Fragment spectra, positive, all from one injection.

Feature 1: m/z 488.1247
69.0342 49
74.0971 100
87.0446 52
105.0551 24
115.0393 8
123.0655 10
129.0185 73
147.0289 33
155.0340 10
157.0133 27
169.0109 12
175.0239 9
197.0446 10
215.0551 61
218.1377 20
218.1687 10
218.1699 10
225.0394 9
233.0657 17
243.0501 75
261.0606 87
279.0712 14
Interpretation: Composition C16H26NO16+; not identified further. Class: Carboxylic acids and derivatives. It comes off at 2.1 min.
Fragment ions: 69.0342 C4H5O+ | 87.0446 C4H7O2+ | 105.0551 C4H9O3+ | 115.0393 C5H7O3+ | 123.0655 C4H11O4+ | 129.0185 C5H5O4+ | 147.0289 C5H7O5+ | 155.0340 C7H7O4+ | 157.0133 C6H5O5+ | 175.0239 C6H7O6+ | 197.0446 C9H9O5+ | 215.0551 C9H11O6+ | 225.0394 C10H9O6+ | 233.0657 C9H13O7+ | 243.0501 C10H11O7+ | 261.0606 C10H13O8+ | 279.0712 C10H15O9+

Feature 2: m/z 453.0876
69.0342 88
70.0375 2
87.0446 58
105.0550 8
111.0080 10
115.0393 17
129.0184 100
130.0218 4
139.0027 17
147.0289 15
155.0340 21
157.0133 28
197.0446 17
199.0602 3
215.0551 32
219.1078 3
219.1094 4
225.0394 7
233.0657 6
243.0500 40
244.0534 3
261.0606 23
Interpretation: Ion formula probably C16H21O15+. It comes off at 2.1 min.
Fragment ions: 69.0342 C4H5O+ | 87.0446 C4H7O2+ | 105.0550 C4H9O3+ | 111.0080 C5H3O3+ | 115.0393 C5H7O3+ | 129.0184 C5H5O4+ | 147.0289 C5H7O5+ | 155.0340 C7H7O4+ | 157.0133 C6H5O5+ | 197.0446 C9H9O5+ | 215.0551 C9H11O6+ | 225.0394 C10H9O6+ | 233.0657 C9H13O7+ | 243.0500 C10H11O7+ | 261.0606 C10H13O8+

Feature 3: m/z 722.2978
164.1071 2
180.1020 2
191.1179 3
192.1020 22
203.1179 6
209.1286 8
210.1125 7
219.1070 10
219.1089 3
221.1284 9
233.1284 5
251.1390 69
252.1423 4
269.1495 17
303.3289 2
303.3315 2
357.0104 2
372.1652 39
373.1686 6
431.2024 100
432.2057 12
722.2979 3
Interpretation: Unassigned. It comes off at 2.4 min.

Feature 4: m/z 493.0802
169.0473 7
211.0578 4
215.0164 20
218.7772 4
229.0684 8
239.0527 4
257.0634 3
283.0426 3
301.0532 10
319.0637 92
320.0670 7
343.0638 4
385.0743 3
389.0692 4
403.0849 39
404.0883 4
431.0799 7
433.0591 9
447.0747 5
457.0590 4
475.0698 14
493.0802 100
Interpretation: Ion C16H22NaO16+, likely [M+Na]+ of C16H22O16; structure open. Class: Carboxylic acids and derivatives. It comes off at 2.5 min.
Possible structures for C16H22O16 [M+Na]+ (probability): 0.18 O=C(O)CC(O)(CC(=O)OCC(O)C(O)COC(=O)CC(O)(CC(=O)O)C(=O)O)C(=O)O (in silico) | 0.03 O=C(O)CC(O)(CC(=O)OCC(O)C(CO)OC(=O)CC(O)(CC(=O)O)C(=O)O)C(=O)O (in silico) | 0.79 other
Fragment ions: 169.0473 C6H10NaO4+ | 211.0578 C8H12NaO5+ | 215.0164 C6H8NaO7+ | 229.0684 C8H14NaO6+ | 239.0527 C9H12NaO6+ | 301.0532 C10H14NaO9+ | 319.0637 C10H16NaO10+ | 389.0692 C13H18NaO12+ | 403.0849 C14H20NaO12+ (loss of C2H2O4) | 431.0799 C15H20NaO13+ (loss of CH2O3) | 433.0591 C14H18NaO14+ (loss of C2H4O2) | 447.0747 C15H20NaO14+ (loss of CH2O2) | 475.0698 C16H20NaO15+ (loss of H2O) | 493.0802 C16H22NaO16+ (precursor)

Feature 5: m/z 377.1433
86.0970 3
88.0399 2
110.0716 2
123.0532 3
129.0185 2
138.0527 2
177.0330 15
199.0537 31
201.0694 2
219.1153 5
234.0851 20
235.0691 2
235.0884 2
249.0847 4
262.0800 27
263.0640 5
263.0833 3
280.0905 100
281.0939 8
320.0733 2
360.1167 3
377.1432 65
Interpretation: Ion C15H22N4NaO6+, likely [M+Na]+ of C15H22N4O6; structure open. It comes off at 2.6 min.
Possible structures for C15H22N4O6 [M+Na]+ (probability): 0.19 NC(=O)CCC(NC(=O)C1CCC(=O)N1)C(=O)N1CCCC1C(=O)O (in silico) | 0.81 other
Fragment ions: 234.0851 C9H13N3NaO3+ | 262.0800 C10H13N3NaO4+ | 263.0640 C10H12N2NaO5+ | 280.0905 C10H15N3NaO5+ (loss of C5H7NO) | 377.1432 C15H22N4NaO6+ (precursor)

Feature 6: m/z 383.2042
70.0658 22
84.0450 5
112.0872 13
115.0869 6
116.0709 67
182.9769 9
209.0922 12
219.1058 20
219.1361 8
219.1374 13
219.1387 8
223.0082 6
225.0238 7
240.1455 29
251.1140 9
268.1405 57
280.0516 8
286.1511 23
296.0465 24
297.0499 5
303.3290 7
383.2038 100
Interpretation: Ion C16H27N6O5+, likely [M+H]+ of C16H26N6O5; structure open. Class: Polypeptides. It comes off at 3.0 min.
Fragment ions: 70.0658 C4H8N+ | 84.0450 C4H6NO+ | 112.0872 C5H10N3+ | 115.0869 C5H11N2O+ | 116.0709 C5H10NO2+ | 209.0922 C10H13N2O3+ | 219.1361 C10H15N6+ | 219.1374 C12H17N3O+• | 240.1455 C10H18N5O2+ | 251.1140 C11H15N4O3+ | 268.1405 C11H18N5O3+ | 286.1511 C11H20N5O4+ (loss of C5H7NO) | 383.2038 C16H27N6O5+ (precursor)

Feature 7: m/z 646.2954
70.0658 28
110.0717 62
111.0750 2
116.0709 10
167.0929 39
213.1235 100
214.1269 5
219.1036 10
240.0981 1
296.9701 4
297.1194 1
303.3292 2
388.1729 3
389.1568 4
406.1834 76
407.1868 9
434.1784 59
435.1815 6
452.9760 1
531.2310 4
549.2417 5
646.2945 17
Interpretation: Ion C28H40N9O9+, likely [M+H]+ of C28H39N9O9; structure open. Class: Polypeptides. It comes off at 3.2 min.
Fragment ions: 70.0658 C4H8N+ | 110.0717 C5H8N3+ | 116.0709 C5H10NO2+ | 167.0929 C7H11N4O+ | 213.1235 C10H17N2O3+ | 434.1784 C18H24N7O6+ | 549.2417 C23H33N8O8+ (loss of C5H7NO) | 646.2945 C28H40N9O9+ (precursor)

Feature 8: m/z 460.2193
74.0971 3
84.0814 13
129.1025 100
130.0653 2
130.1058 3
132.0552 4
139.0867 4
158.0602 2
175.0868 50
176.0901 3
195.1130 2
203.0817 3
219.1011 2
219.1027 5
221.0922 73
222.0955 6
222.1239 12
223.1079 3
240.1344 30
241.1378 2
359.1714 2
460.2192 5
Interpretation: Composition C22H30N5O6+; not identified further. Class: Carboxylic acids and derivatives. It comes off at 5.6 min.
Fragment ions: 84.0814 C5H10N+ | 129.1025 C6H13N2O+ | 132.0552 C7H6N3+ | 175.0868 C10H11N2O+ | 219.1027 C13H15O3+ | 221.0922 C11H13N2O3+ | 222.1239 C11H16N3O2+ | 240.1344 C11H18N3O3+ | 460.2192 C22H30N5O6+ (precursor)

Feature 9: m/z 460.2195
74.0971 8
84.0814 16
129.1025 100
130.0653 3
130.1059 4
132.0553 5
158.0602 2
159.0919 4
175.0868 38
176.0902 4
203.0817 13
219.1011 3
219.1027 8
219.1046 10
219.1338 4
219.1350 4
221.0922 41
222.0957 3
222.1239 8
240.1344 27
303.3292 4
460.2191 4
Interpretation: Ion C22H30N5O6+, likely [M+H]+ of C22H29N5O6; structure open. Class: Carboxylic acids and derivatives. It comes off at 6.1 min.
Possible structures for C22H29N5O6 [M+H]+ (probability): 0.17 NCCCCC(NC(=O)C1CCC(=O)N1)C(=O)NC(Cc1c[nH]c2ccc(O)cc12)C(=O)O (in silico) | 0.03 NCCCCC(NC(=O)C1CCC(=O)N1)C(=O)NC(CC1C(=O)Nc2ccccc21)C(=O)O (in silico) | 0.80 other
Fragment ions: 74.0971 C4H12N+ | 84.0814 C5H10N+ | 129.1025 C6H13N2O+ | 132.0553 C7H6N3+ | 175.0868 C10H11N2O+ | 203.0817 C11H11N2O2+ | 219.1027 C13H15O3+ | 219.1046 C16H13N+• | 219.1338 C9H19N2O4+ | 221.0922 C11H13N2O3+ | 222.1239 C11H16N3O2+ | 240.1344 C11H18N3O3+ | 460.2191 C22H30N5O6+ (precursor)

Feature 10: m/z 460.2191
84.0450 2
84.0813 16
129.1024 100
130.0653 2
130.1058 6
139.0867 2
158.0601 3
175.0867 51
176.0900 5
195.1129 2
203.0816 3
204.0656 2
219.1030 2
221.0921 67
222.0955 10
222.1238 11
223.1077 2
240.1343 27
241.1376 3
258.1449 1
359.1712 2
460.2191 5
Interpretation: Composition C22H30N5O6+; not identified further. Class: Carboxylic acids and derivatives. It comes off at 6.4 min.
Fragment ions: 84.0813 C5H10N+ | 129.1024 C6H13N2O+ | 175.0867 C10H11N2O+ | 221.0921 C11H13N2O3+ | 222.1238 C11H16N3O2+ | 240.1343 C11H18N3O3+ | 460.2191 C22H30N5O6+ (precursor)

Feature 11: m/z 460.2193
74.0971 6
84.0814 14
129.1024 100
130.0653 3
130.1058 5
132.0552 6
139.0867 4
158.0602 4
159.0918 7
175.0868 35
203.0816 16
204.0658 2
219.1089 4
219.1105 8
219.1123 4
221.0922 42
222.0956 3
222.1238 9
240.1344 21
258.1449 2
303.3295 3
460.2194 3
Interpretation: Ion C22H30N5O6+, likely [M+H]+ of C22H29N5O6; structure open. Class: Carboxylic acids and derivatives. It comes off at 6.6 min.
Possible structures for C22H29N5O6 [M+H]+ (probability): 0.17 NCCCCC(NC(=O)C1CCC(=O)N1)C(=O)NC(Cc1c[nH]c2ccc(O)cc12)C(=O)O (in silico) | 0.03 NCCCCC(NC(=O)C1CCC(=O)N1)C(=O)NC(CC1C(=O)Nc2ccccc21)C(=O)O (in silico) | 0.80 other
Fragment ions: 74.0971 C4H12N+ | 84.0814 C5H10N+ | 129.1024 C6H13N2O+ | 132.0552 C7H6N3+ | 159.0918 C10H11N2+ | 175.0868 C10H11N2O+ | 203.0816 C11H11N2O2+ | 221.0922 C11H13N2O3+ | 222.1238 C11H16N3O2+ | 240.1344 C11H18N3O3+ | 460.2194 C22H30N5O6+ (precursor)

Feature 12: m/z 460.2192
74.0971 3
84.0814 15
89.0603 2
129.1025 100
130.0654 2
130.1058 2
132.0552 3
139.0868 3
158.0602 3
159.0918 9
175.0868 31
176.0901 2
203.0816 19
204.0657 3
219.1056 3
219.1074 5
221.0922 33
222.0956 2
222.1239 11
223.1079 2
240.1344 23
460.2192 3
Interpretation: Composition C22H30N5O6+; not identified further. Class: Carboxylic acids and derivatives. It comes off at 7.1 min.
Fragment ions: 84.0814 C5H10N+ | 129.1025 C6H13N2O+ | 159.0918 C10H11N2+ | 175.0868 C10H11N2O+ | 203.0816 C11H11N2O2+ | 221.0922 C11H13N2O3+ | 222.1239 C11H16N3O2+ | 240.1344 C11H18N3O3+ | 460.2192 C22H30N5O6+ (precursor)

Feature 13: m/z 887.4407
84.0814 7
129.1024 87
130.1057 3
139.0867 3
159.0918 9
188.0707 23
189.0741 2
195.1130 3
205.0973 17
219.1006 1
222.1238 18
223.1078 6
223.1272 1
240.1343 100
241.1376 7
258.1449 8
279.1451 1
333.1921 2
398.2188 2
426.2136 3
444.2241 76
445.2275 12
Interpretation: Composition C44H59N10O10+; not identified further. Class: Carboxylic acids and derivatives. It comes off at 8.6 min.
Fragment ions: 84.0814 C5H10N+ | 129.1024 C6H13N2O+ | 159.0918 C10H11N2+ | 188.0707 C11H10NO2+ | 205.0973 C11H13N2O2+ | 222.1238 C11H16N3O2+ | 223.1078 C11H15N2O3+ | 240.1343 C11H18N3O3+ | 258.1449 C11H20N3O4+

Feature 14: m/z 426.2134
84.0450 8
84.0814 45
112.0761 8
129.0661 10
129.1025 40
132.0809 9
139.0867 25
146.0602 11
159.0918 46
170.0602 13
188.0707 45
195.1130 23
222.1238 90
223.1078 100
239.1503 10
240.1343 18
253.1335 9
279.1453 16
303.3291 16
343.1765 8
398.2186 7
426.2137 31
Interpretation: Composition C22H28N5O4+; not identified further. It comes off at 8.7 min.
Fragment ions: 84.0450 C4H6NO+ | 84.0814 C5H10N+ | 112.0761 C6H10NO+ | 129.0661 C5H9N2O2+ | 129.1025 C6H13N2O+ | 132.0809 C9H10N+ | 139.0867 C7H11N2O+ | 146.0602 C9H8NO+ | 159.0918 C10H11N2+ | 170.0602 C11H8NO+ | 188.0707 C11H10NO2+ | 195.1130 C10H15N2O2+ | 222.1238 C11H16N3O2+ | 223.1078 C11H15N2O3+ | 239.1503 C11H19N4O2+ | 240.1343 C11H18N3O3+ | 253.1335 C16H17N2O+ | 279.1453 C13H19N4O3+ | 343.1765 C18H23N4O3+ (loss of C4H5NO) | 398.2186 C21H28N5O3+ (loss of CO) | 426.2137 C22H28N5O4+ (precursor)

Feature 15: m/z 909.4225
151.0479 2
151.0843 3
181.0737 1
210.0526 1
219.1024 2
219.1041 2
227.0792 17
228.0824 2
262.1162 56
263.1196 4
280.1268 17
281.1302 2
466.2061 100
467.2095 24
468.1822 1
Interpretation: Composition C44H58N10NaO10+; not identified further. Class: Carboxylic acids and derivatives. It comes off at 8.7 min.

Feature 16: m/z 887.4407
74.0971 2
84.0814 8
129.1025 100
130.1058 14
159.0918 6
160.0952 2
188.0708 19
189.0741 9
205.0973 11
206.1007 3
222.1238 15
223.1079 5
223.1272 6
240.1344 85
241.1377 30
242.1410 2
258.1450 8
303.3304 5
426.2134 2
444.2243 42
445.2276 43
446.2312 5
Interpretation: Composition C44H59N10O10+; not identified further. Class: Carboxylic acids and derivatives. It comes off at 8.7 min.
Possible structures for C22H29N5O5 [2M+H]+ (probability): 0.30 NCCCCC(NC(=O)C1CCC(=O)N1)C(=O)NC(Cc1c[nH]c2ccccc12)C(=O)O | 0.70 other
Fragment ions: 84.0814 C5H10N+ | 129.1025 C6H13N2O+ | 159.0918 C10H11N2+ | 188.0708 C11H10NO2+ | 205.0973 C11H13N2O2+ | 222.1238 C11H16N3O2+ | 223.1079 C11H15N2O3+ | 240.1344 C11H18N3O3+ | 258.1450 C11H20N3O4+

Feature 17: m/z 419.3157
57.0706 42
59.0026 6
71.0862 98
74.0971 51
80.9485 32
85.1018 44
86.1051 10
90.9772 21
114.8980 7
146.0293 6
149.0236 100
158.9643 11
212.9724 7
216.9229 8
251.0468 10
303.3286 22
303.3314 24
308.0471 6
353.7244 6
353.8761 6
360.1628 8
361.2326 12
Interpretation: Ion C26H43O4+, likely [M+H]+ of C26H42O4; structure open. Class: Benzene and substituted derivatives. It comes off at 30.7 min.
Possible structures for C26H42O4 [M+H]+ (probability): 0.25 Diisononyl phthalate, CC(C)CCCCCCOC(=O)c1ccccc1C(=O)OCCCCCCC(C)C | 0.18 Maxacalcitol, C=C1C(=CC=C2CCCC3(C)C2CCC3C(C)OCCC(C)(C)O)CC(O)CC1O | 0.07 Bis(3,5,5-trimethylhexyl) phthalate, CC(CCOC(=O)c1ccccc1C(=O)OCCC(C)CC(C)(C)C)CC(C)(C)C | 0.05 CC(C)CCCCCCCOC(=O)c1ccccc1C(=O)OCCCCCC(C)C | 0.03 bis(3,3,5-trimethylhexyl) benzene-1,2-dicarboxylate, CC(C)CC(C)(C)CCOC(=O)c1ccccc1C(=O)OCCC(C)(C)CC(C)C | 0.42 other
Fragment ions: 57.0706 C4H9+ | 71.0862 C5H11+ | 85.1018 C6H13+ | 149.0236 C8H5O3+

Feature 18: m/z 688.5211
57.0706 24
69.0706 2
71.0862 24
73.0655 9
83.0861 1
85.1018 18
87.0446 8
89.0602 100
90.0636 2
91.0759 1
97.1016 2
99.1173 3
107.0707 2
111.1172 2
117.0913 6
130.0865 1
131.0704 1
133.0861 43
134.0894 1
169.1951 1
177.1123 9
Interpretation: Ion C34H74NO12+, likely [M+NH4]+ of C34H70O12; structure open. Class: Organooxygen compounds. It comes off at 31.9 min.
Possible structures for C34H70O12 [M+NH4]+ (probability): 0.52 CCCCCCCCCCCCOCCOCCOCCOCCOCCOCCOCCOCCOCCOCCOCCO | 0.48 other
Fragment ions: 57.0706 C4H9+ | 71.0862 C5H11+ | 73.0655 C4H9O+ | 85.1018 C6H13+ | 87.0446 C4H7O2+ | 89.0602 C4H9O2+ | 117.0913 C6H13O2+ | 133.0861 C6H13O3+ | 177.1123 C8H17O4+

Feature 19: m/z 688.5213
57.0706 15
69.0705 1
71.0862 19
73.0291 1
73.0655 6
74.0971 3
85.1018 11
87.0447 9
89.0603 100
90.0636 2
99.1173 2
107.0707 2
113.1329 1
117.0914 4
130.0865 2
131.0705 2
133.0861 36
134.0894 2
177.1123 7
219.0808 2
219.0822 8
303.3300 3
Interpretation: Ion C34H74NO12+, likely [M+NH4]+ of C34H70O12; structure open. Class: Organooxygen compounds. It comes off at 32.5 min.
Possible structures for C34H70O12 [M+NH4]+ (probability): 0.52 CCCCCCCCCCCCOCCOCCOCCOCCOCCOCCOCCOCCOCCOCCOCCO | 0.48 other
Fragment ions: 57.0706 C4H9+ | 71.0862 C5H11+ | 73.0655 C4H9O+ | 85.1018 C6H13+ | 87.0447 C4H7O2+ | 89.0603 C4H9O2+ | 133.0861 C6H13O3+ | 177.1123 C8H17O4+

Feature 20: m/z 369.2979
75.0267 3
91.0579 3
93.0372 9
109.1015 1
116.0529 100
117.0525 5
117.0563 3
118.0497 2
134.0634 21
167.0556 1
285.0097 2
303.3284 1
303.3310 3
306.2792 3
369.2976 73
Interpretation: No confident match or formula. It comes off at 32.7 min.

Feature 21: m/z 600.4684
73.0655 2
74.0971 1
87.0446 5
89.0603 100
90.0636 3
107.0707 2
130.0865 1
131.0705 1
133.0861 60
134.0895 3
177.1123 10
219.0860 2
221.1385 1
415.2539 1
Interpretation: [M+NH4]+ of C30H62O10: Polidocanol, CCCCCCCCCCCCOCCOCCOCCOCCOCCOCCOCCOCCOCCO, or an isomer much like it. Class: Organooxygen compounds. It comes off at 33.0 min.
Possible structures for C30H62O10 [M+NH4]+ (probability): 0.44 Polidocanol, CCCCCCCCCCCCOCCOCCOCCOCCOCCOCCOCCOCCOCCO | 0.56 other
Fragment ions: 87.0446 C4H7O2+ | 89.0603 C4H9O2+ | 133.0861 C6H13O3+ | 177.1123 C8H17O4+

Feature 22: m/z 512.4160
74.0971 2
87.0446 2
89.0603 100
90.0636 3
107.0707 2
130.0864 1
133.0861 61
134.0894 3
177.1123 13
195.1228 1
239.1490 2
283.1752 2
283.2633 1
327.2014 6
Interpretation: Ion C26H58NO8+, likely [M+NH4]+ of C26H54O8; structure open. Class: Organooxygen compounds. It comes off at 33.2 min.
Possible structures for C26H54O8 [M+NH4]+ (probability): 0.30 Dodecylheptaglycol, CCCCCCCCCCCCOCCOCCOCCOCCOCCOCCOCCO | 0.70 other
Fragment ions: 89.0603 C4H9O2+ | 133.0861 C6H13O3+ | 177.1123 C8H17O4+ | 327.2014 C14H31O8+

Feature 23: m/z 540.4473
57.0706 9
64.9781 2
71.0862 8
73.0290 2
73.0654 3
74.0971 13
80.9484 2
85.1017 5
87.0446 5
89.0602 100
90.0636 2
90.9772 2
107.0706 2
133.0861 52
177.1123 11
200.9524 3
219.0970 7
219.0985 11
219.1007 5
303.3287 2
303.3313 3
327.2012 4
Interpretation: Ion C28H62NO8+, likely [M+NH4]+ of C28H58O8; structure open. Class: Organooxygen compounds. It comes off at 33.6 min.
Possible structures for C28H58O8 [M+NH4]+ (probability): 0.21 CCCCCCCCCCCCCCOCCOCCOCCOCCOCCOCCOCCO | 0.08 CCCCCCCCCCCCC(C)OCCOCCOCCOCCOCCOCCOCCO (in silico) | 0.71 other
Fragment ions: 57.0706 C4H9+ | 71.0862 C5H11+ | 85.1017 C6H13+ | 87.0446 C4H7O2+ | 327.2012 C14H31O8+

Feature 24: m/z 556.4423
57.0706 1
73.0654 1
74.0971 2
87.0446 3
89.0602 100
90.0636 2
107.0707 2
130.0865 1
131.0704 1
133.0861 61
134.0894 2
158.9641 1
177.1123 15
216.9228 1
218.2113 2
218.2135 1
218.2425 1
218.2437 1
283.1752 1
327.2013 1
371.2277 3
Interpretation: Ion C28H62NO9+, likely [M+NH4]+ of C28H58O9; structure open. Class: Organooxygen compounds. It comes off at 33.6 min.
Possible structures for C28H58O9 [M+NH4]+ (probability): 0.62 Octaethylene glycol monododecyl ether, CCCCCCCCCCCCOCCOCCOCCOCCOCCOCCOCCOCCO | 0.38 other
Fragment ions: 89.0602 C4H9O2+ | 133.0861 C6H13O3+ | 177.1123 C8H17O4+

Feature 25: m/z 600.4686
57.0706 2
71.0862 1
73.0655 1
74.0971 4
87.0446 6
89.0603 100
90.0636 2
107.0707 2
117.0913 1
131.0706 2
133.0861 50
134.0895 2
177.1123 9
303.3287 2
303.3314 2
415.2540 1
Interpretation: [M+NH4]+ of C30H62O10: Polidocanol, CCCCCCCCCCCCOCCOCCOCCOCCOCCOCCOCCOCCOCCO, or an isomer much like it. Class: Organooxygen compounds. It comes off at 33.8 min.
Possible structures for C30H62O10 [M+NH4]+ (probability): 0.44 Polidocanol, CCCCCCCCCCCCOCCOCCOCCOCCOCCOCCOCCOCCOCCO | 0.56 other
Fragment ions: 87.0446 C4H7O2+ | 89.0603 C4H9O2+ | 133.0861 C6H13O3+ | 177.1123 C8H17O4+

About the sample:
Organism: Vipera
MS platform: Q Exactive HF
Preparation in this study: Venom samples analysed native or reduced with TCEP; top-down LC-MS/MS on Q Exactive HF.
Material: venom
Treatment: native (not reduced)
Study: Top-down venomics of 12 turkish viper species
Accession: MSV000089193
